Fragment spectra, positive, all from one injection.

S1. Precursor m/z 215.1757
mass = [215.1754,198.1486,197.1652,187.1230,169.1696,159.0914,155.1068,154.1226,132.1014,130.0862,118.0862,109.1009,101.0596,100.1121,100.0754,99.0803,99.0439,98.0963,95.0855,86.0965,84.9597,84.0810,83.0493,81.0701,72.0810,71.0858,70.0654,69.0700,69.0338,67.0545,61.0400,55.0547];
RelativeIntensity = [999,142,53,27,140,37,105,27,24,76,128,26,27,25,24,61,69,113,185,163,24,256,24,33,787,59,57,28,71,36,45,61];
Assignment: Best ion formula, uncertain: C11H23N2O2+. Elutes at 2.8 min.
Peaks:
215.1754 precursor
198.1486 C11H20NO2+ (NH3 lost)
197.1652 C11H21N2O+ (H2O lost)
169.1696 C10H21N2+ (CH2O2 lost)
155.1068 C9H15O2+ (C2H8N2 lost)
130.0862 C6H12NO2+ (C5H11N lost)
118.0862 C5H12NO2+ (C6H11N lost)
99.0803 C6H11O+ (C5H12N2O lost)
99.0439 C5H7O2+ (C6H16N2 lost)
98.0963 C6H12N+ (C5H11NO2 lost)
95.0855 C7H11+ (C4H12N2O2 lost)
86.0965 C5H12N+ (C6H11NO2 lost)
84.0810 C5H10N+ (C6H13NO2 lost)
81.0701 C6H9+ (C5H14N2O2 lost)
72.0810 C4H10N+ (C7H13NO2 lost)
71.0858 C5H11+ (C6H12N2O2 lost)
70.0654 C4H8N+ (C7H15NO2 lost)
69.0338 C4H5O+ (C7H18N2O lost)
67.0545 C5H7+ (C6H16N2O2 lost)
55.0547 C4H7+ (C7H16N2O2 lost)

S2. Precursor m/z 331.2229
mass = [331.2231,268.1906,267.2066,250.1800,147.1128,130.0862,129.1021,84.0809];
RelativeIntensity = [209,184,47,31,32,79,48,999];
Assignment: Likely formula C16H30N2O5 ([M+H]+, ion C16H31N2O5+). Class: Carboxylic acids and derivatives. Elutes at 2.9 min.
Peaks:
331.2231 precursor
268.1906 C15H26NO3+ (CH5NO2 lost)
267.2066 C15H27N2O2+ (CH2O2 + H2O lost)
130.0862 C6H12NO2+
129.1021 C6H13N2O+
84.0809 C5H10N+
Ranked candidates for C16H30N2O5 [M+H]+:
NC(CCCCNC(=O)CCCCCCCCC(=O)O)C(=O)O (in silico): 0.12
NCCCCC(NC(=O)CCCCCCCCC(=O)O)C(=O)O (in silico): 0.07
other: 0.81

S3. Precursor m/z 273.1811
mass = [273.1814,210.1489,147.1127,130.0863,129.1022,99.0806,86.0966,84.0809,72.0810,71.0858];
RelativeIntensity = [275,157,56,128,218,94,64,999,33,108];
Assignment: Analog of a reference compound (CCCC=CC(=O)NC(CCCCN)C(=O)O); mass difference +30.0106, +CH2O. Likely C13H24N2O4, observed as [M+H]+. The scaffold is a hypothesis. Elutes at 2.8 min.
Peaks:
273.1814 precursor
210.1489 C12H20NO2+ (CH5NO2 lost)
147.1127 C6H15N2O2+ (C7H10O2 lost)
130.0863 C6H12NO2+ (C7H13NO2 lost)
129.1022 C6H13N2O+ (C7H12O3 lost)
99.0806 C6H11O+ (C7H14N2O3 lost)
86.0966 C5H12N+ (C8H13NO4 lost)
84.0809 C5H10N+ (C8H15NO4 lost)
72.0810 C4H10N+
71.0858 C5H11+

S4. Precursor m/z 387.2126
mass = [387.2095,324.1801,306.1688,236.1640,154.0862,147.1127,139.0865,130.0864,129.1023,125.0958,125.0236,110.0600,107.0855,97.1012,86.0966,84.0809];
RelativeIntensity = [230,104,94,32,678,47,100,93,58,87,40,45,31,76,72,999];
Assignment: Formula only (level 4): C18H30N2O7, [M+H]+. Elutes at 2.9 min.
Peaks:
387.2095 precursor
324.1801 C17H26NO5+ (CH5NO2 lost)
154.0862 C8H12NO2+
147.1127 C6H15N2O2+
139.0865 C7H11N2O+
130.0864 C6H12NO2+
129.1023 C6H13N2O+
125.0958 C8H13O+
110.0600 C6H8NO+
97.1012 C7H13+
86.0966 C5H12N+
84.0809 C5H10N+

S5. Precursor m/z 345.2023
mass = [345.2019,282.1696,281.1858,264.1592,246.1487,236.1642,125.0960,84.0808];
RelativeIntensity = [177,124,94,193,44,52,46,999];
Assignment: Likely formula C16H28N2O6 ([M+H]+, ion C16H29N2O6+). Elutes at 3.0 min.
Peaks:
345.2019 precursor
282.1696 C15H24NO4+ (CH5NO2 lost)
281.1858 C15H25N2O3+ (CH2O2 + H2O lost)
264.1592 C15H22NO3+ (CH7NO3 lost)
246.1487 C15H20NO2+ (CH9NO4 lost)
236.1642 C14H22NO2+ (C2H7NO4 lost)
125.0960 C8H13O+
84.0808 C5H10N+

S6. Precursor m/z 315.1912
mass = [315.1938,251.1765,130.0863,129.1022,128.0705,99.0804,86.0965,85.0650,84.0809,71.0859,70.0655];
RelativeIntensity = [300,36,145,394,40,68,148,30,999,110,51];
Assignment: Level 3: related to FA 8:2 amide of lysine, with +CH2O2 (+46.0055 Da). Likely C15H26N2O5, observed as [M+H]+. The link is tentative. Elutes at 2.9 min.
Peaks:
315.1938 precursor
130.0863 C6H12NO2+ (C9H15NO3 lost)
129.1022 C6H13N2O+ (C9H14O4 lost)
128.0705 C6H10NO2+ (C9H17NO3 lost)
86.0965 C5H12N+
85.0650 C5H9O+
84.0809 C5H10N+
70.0655 C4H8N+

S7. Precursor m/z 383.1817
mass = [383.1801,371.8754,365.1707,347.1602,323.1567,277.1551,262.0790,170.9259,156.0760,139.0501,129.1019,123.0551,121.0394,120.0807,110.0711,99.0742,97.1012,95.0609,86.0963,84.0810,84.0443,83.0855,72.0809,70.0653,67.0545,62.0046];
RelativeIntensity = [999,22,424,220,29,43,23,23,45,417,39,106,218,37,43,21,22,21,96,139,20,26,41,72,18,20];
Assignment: Ion C18H27N2O7+; neutral C18H26N2O7, RDBE 7; structure open. Elutes at 2.8 min.
Peaks:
383.1801 precursor
365.1707 C18H25N2O6+ (H2O lost)
347.1602 C18H23N2O5+ (2 H2O lost)
277.1551 C15H21N2O3+ (C3H6O4 lost)
139.0501 C6H7N2O2+
129.1019 C6H13N2O+
123.0551 C6H7N2O+
121.0394 C6H5N2O+
120.0807 C8H10N+
97.1012 C7H13+
95.0609 C5H7N2+
86.0963 C5H12N+
84.0810 C5H10N+
84.0443 C4H6NO+
83.0855 C6H11+
72.0809 C4H10N+
70.0653 C4H8N+
67.0545 C5H7+

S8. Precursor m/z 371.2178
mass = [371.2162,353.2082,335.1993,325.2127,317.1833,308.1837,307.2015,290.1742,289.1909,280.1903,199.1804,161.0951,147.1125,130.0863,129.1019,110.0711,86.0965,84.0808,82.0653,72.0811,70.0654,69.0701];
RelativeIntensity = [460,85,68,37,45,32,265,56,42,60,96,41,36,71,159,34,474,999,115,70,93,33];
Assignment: Formula only (level 4): C18H30N2O6, [M+H]+. Elutes at 3.0 min.
Peaks:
371.2162 precursor
353.2082 C18H29N2O5+ (H2O lost)
307.2015 C17H27N2O3+ (CH2O2 + H2O lost)
290.1742 C17H24NO3+ (CH7NO3 lost)
289.1909 C17H25N2O2+ (CH6O4 lost)
280.1903 C16H26NO3+ (C2H5NO3 lost)
199.1804 C11H23N2O+ (C7H8O5 lost)
161.0951 C11H13O+
130.0863 C6H12NO2+
129.1019 C6H13N2O+
86.0965 C5H12N+
84.0808 C5H10N+
82.0653 C5H8N+
72.0811 C4H10N+
70.0654 C4H8N+

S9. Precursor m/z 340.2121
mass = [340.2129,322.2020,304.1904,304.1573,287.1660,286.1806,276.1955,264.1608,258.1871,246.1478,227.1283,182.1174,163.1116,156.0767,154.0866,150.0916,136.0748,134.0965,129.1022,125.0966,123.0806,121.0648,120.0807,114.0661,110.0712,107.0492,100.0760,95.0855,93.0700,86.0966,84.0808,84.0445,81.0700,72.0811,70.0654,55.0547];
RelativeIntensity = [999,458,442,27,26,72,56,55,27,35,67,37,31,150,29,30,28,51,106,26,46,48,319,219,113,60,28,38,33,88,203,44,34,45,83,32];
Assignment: Best ion formula, uncertain: C18H30NO5+. Elutes at 2.9 min.
Peaks:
340.2129 precursor
322.2020 C18H28NO4+ (H2O lost)
304.1904 C18H26NO3+ (2 H2O lost)
286.1806 C18H24NO2+ (3 H2O lost)
276.1955 C17H26NO2+ (CH2O2 + H2O lost)
246.1478 C15H20NO2+ (C3H10O3 lost)
227.1283 C12H19O4+ (C6H11NO lost)
182.1174 C10H16NO2+ (C8H14O3 lost)
163.1116 C11H15O+ (C7H15NO4 lost)
154.0866 C8H12NO2+ (C10H18O3 lost)
150.0916 C9H12NO+ (C9H18O4 lost)
136.0748 C8H10NO+
134.0965 C9H12N+
125.0966 C8H13O+
123.0806 C8H11O+
121.0648 C8H9O+
120.0807 C8H10N+
107.0492 C7H7O+
100.0760 C5H10NO+
95.0855 C7H11+
93.0700 C7H9+
86.0966 C5H12N+
84.0808 C5H10N+
84.0445 C4H6NO+
81.0700 C6H9+
72.0811 C4H10N+
70.0654 C4H8N+
55.0547 C4H7+

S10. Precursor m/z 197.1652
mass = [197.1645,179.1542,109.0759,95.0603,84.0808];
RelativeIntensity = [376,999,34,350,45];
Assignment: Composition C11H21N2O+; not identified further. Elutes at 2.8 min.
Peaks:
197.1645 precursor
179.1542 C11H19N2+ (H2O lost)
95.0603 C5H7N2+ (C6H14O lost)
84.0808 C5H10N+ (C6H11NO lost)

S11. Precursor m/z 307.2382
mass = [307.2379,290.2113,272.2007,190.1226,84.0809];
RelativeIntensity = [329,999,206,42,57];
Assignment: Best formula C18H30N2O2 as [M+H]+; not identified further. Elutes at 3.0 min.
Peaks:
307.2379 precursor
290.2113 C18H28NO2+ (NH3 lost)
272.2007 C18H26NO+ (H2O + NH3 lost)
190.1226 C12H16NO+ (C6H15NO lost)
84.0809 C5H10N+

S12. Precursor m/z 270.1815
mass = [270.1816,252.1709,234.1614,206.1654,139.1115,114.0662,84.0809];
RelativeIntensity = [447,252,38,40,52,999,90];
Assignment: Likely formula C13H23N3O3 ([M+H]+, ion C13H24N3O3+). Elutes at 2.9 min.
Peaks:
270.1816 precursor
252.1709 C13H22N3O2+ (H2O lost)
206.1654 C12H20N3+ (CH2O2 + H2O lost)
139.1115 C9H15O+ (C4H9N3O2 lost)
114.0662 C4H8N3O+ (C9H16O2 lost)
84.0809 C5H10N+ (C8H14N2O3 lost)

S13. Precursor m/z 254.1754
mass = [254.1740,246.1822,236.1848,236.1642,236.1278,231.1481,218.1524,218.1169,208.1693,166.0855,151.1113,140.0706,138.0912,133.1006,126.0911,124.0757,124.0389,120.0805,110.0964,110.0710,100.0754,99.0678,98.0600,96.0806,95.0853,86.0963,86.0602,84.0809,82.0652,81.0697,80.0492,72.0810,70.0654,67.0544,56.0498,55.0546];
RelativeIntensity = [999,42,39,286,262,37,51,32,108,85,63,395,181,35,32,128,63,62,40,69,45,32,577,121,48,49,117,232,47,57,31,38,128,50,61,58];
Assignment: Best ion formula, uncertain: C14H24NO3+. Elutes at 3.0 min.
Peaks:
254.1740 precursor
236.1642 C14H22NO2+ (H2O lost)
208.1693 C13H22NO+ (CH2O2 lost)
166.0855 C9H12NO2+ (C5H12O lost)
151.1113 C10H15O+ (C4H9NO2 lost)
140.0706 C7H10NO2+ (C7H14O lost)
138.0912 C8H12NO+ (C6H12O2 lost)
126.0911 C7H12NO+ (C7H12O2 lost)
124.0757 C7H10NO+ (C7H14O2 lost)
124.0389 C6H6NO2+ (C8H18O lost)
120.0805 C8H10N+ (C6H14O3 lost)
110.0964 C7H12N+ (C7H12O3 lost)
100.0754 C5H10NO+ (C9H14O2 lost)
98.0600 C5H8NO+ (C9H16O2 lost)
96.0806 C6H10N+ (C8H14O3 lost)
95.0853 C7H11+ (C7H13NO3 lost)
86.0963 C5H12N+ (C9H12O3 lost)
86.0602 C4H8NO+ (C10H16O2 lost)
84.0809 C5H10N+ (C9H14O3 lost)
82.0652 C5H8N+ (C9H16O3 lost)
81.0697 C6H9+ (C8H15NO3 lost)
80.0492 C5H6N+ (C9H18O3 lost)
72.0810 C4H10N+ (C10H14O3 lost)
70.0654 C4H8N+ (C10H16O3 lost)
67.0544 C5H7+ (C9H17NO3 lost)
56.0498 C3H6N+ (C11H18O3 lost)
55.0546 C4H7+ (C10H17NO3 lost)

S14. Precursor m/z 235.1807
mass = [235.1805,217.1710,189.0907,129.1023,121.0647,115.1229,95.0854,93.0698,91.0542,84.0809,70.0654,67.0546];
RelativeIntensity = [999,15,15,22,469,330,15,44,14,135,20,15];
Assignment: Likely formula C14H22N2O ([M+H]+, ion C14H23N2O+). Elutes at 3.0 min.
Peaks:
235.1805 precursor
129.1023 C6H13N2O+ (C8H10 lost)
121.0647 C8H9O+ (C6H14N2 lost)
115.1229 C6H15N2+ (C8H8O lost)
93.0698 C7H9+ (C7H14N2O lost)
84.0809 C5H10N+ (C9H13NO lost)
70.0654 C4H8N+ (C10H15NO lost)

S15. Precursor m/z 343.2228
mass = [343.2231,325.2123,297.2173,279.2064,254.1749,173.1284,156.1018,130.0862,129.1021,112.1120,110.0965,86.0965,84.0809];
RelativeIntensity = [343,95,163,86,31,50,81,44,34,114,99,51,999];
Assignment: Likely formula C17H30N2O5 ([M+H]+, ion C17H31N2O5+). Elutes at 3.0 min.
Peaks:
343.2231 precursor
325.2123 C17H29N2O4+ (H2O lost)
297.2173 C16H29N2O3+ (CH2O2 lost)
279.2064 C16H27N2O2+ (CH2O2 + H2O lost)
173.1284 C8H17N2O2+ (C9H14O3 lost)
156.1018 C8H14NO2+ (C9H17NO3 lost)
130.0862 C6H12NO2+
112.1120 C7H14N+
110.0965 C7H12N+
86.0965 C5H12N+
84.0809 C5H10N+

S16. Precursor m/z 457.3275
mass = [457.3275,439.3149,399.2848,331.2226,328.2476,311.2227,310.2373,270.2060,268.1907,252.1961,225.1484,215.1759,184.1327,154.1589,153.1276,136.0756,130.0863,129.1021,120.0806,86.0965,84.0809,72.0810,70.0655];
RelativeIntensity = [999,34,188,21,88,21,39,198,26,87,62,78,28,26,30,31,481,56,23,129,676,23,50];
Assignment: Ion C24H45N2O6+; neutral C24H44N2O6, RDBE 4; structure open. Elutes at 2.8 min.
Peaks:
457.3275 precursor
399.2848 C21H39N2O5+ (C3H6O lost)
328.2476 C18H34NO4+ (C6H11NO2 lost)
310.2373 C18H32NO3+ (C6H13NO3 lost)
270.2060 C15H28NO3+ (C9H17NO3 lost)
252.1961 C15H26NO2+
225.1484 C13H21O3+
215.1759 C11H23N2O2+
184.1327 C10H18NO2+
153.1276 C10H17O+
136.0756 C8H10NO+
130.0863 C6H12NO2+
129.1021 C6H13N2O+
86.0965 C5H12N+
84.0809 C5H10N+
70.0655 C4H8N+

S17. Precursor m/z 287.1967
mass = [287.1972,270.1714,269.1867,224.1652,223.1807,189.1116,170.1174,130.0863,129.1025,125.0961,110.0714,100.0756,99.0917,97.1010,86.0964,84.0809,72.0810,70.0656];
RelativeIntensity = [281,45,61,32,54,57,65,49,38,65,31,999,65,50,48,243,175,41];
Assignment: Likely formula C14H26N2O4 ([M+H]+, ion C14H27N2O4+). Elutes at 2.9 min.
Peaks:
287.1972 precursor
269.1867 C14H25N2O3+ (H2O lost)
223.1807 C13H23N2O+ (CH2O2 + H2O lost)
189.1116 C9H17O4+ (C5H10N2 lost)
170.1174 C9H16NO2+ (C5H11NO2 lost)
130.0863 C6H12NO2+ (C8H15NO2 lost)
125.0961 C8H13O+ (C6H14N2O3 lost)
100.0756 C5H10NO+ (C9H17NO3 lost)
99.0917 C5H11N2+ (C9H16O4 lost)
97.1010 C7H13+ (C7H14N2O4 lost)
86.0964 C5H12N+
84.0809 C5H10N+
72.0810 C4H10N+
70.0656 C4H8N+

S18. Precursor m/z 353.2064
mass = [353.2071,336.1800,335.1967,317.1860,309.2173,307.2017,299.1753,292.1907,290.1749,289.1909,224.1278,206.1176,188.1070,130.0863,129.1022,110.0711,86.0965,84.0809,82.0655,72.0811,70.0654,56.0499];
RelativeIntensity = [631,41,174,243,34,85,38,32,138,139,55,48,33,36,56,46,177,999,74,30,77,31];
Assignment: Likely formula C18H28N2O5 ([M+H]+, ion C18H29N2O5+). Elutes at 2.9 min.
Peaks:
353.2071 precursor
336.1800 C18H26NO5+ (NH3 lost)
335.1967 C18H27N2O4+ (H2O lost)
317.1860 C18H25N2O3+ (2 H2O lost)
307.2017 C17H27N2O3+ (CH2O2 lost)
290.1749 C17H24NO3+ (CH5NO2 lost)
289.1909 C17H25N2O2+ (CH2O2 + H2O lost)
224.1278 C12H18NO3+ (C6H11NO2 lost)
206.1176 C12H16NO2+ (C6H13NO3 lost)
129.1022 C6H13N2O+
86.0965 C5H12N+
84.0809 C5H10N+
82.0655 C5H8N+
70.0654 C4H8N+
Ranked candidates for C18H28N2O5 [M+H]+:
CCCCOc1ccc(OCC(=O)NC(CCCCN)C(=O)O)cc1 (in silico): 0.11
other: 0.89

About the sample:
Source given for the study: environmental samples
MS platform: Q Exactive
Study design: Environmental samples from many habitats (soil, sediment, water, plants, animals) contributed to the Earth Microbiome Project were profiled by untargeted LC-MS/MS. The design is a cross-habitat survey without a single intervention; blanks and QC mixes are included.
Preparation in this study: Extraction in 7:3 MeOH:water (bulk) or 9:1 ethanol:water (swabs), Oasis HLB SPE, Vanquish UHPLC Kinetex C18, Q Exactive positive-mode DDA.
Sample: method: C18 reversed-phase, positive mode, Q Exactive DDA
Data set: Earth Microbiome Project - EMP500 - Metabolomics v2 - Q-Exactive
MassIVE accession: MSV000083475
